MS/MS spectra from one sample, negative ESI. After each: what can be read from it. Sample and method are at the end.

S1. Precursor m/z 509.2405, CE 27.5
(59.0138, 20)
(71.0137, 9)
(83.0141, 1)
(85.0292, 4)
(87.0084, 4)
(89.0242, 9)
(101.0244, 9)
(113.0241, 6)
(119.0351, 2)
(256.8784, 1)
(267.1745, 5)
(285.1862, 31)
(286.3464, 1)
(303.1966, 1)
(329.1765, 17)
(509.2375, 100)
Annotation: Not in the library, but it fragments like a known compound (CC(C)=CCc1cc(OC2OC(CO)C(O)C(O)C2O)cc(CC=C(C)C)c1C(O)C(=O)O) offset by +44.0262 = +C2H4O. So [M-H]- of C26H38O10. Treat the relationship as a lead only. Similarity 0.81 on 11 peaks.
Peaks:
- 509.2375 precursor
- 329.1765 C20H25O4-
- 303.1966 C19H27O3-
- 285.1862 C19H25O2-
- 119.0351 C4H7O4-
- 113.0241 C5H5O3-
- 101.0244 C4H5O3-
- 89.0242 C3H5O3-
- 85.0292 C4H5O2-
- 83.0141 C4H3O2-
- 71.0137 C3H3O2-
- 59.0138 C2H3O2-

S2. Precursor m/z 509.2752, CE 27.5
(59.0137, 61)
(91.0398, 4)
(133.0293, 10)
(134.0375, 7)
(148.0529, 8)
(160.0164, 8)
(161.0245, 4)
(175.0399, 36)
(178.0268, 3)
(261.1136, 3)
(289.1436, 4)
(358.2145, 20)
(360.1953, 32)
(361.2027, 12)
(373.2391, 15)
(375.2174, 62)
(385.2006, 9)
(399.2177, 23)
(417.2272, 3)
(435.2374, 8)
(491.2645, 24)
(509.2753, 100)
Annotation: Ion formula C27H41O9-; adduct and structure open. Estimated probability 0.99.
Peaks:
- 509.2753 precursor
- 491.2645 C27H39O8- loss of H2O
- 399.2177 C24H31O5-
- 375.2174 C22H31O5-
- 373.2391 C23H33O4-
- 361.2027 C21H29O5-
- 360.1953 C21H28O5-•
- 358.2145 C22H30O4-•
- 261.1136 C15H17O4-
- 175.0399 C10H7O3-
- 161.0245 C9H5O3-
- 148.0529 C9H8O2-•
- 134.0375 C8H6O2-•
- 133.0293 C8H5O2-
- 91.0398 C3H7O3-
- 59.0137 C2H3O2-

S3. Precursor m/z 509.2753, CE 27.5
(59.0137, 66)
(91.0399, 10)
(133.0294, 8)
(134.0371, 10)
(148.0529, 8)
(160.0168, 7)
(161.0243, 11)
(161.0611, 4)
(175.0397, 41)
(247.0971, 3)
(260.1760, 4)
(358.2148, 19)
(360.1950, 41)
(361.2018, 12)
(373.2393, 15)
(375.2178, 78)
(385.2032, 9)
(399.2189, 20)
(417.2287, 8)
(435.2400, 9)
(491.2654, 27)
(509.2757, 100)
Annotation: Ion formula C27H41O9-; adduct and structure open. Estimated probability 0.99.
Peaks:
- 509.2757 precursor
- 491.2654 C27H39O8- loss of H2O
- 435.2400 C24H35O7- loss of C3H6O2
- 417.2287 C24H33O6- loss of C3H8O3
- 399.2189 C24H31O5-
- 375.2178 C22H31O5-
- 373.2393 C23H33O4-
- 361.2018 C21H29O5-
- 360.1950 C21H28O5-•
- 358.2148 C22H30O4-•
- 247.0971 C14H15O4-
- 175.0397 C10H7O3-
- 161.0611 C10H9O2-
- 161.0243 C9H5O3-
- 134.0371 C8H6O2-•
- 133.0294 C8H5O2-
- 91.0399 C3H7O3-
- 59.0137 C2H3O2-

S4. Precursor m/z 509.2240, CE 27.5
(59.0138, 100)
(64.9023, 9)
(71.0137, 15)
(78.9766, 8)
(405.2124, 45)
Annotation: Ion formula C22H37O13-; adduct and structure open. Estimated probability 0.93.
Peaks:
- 405.2124 C19H33O9-
- 71.0137 C3H3O2-
- 59.0138 C2H3O2-

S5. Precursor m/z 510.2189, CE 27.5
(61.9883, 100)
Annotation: Precursor ion composition C21H36NO13-; no structure assigned.

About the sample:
Organism listed for the study: Selaginella moellendorffii
Mass spectrometer: Q Exactive
Dataset: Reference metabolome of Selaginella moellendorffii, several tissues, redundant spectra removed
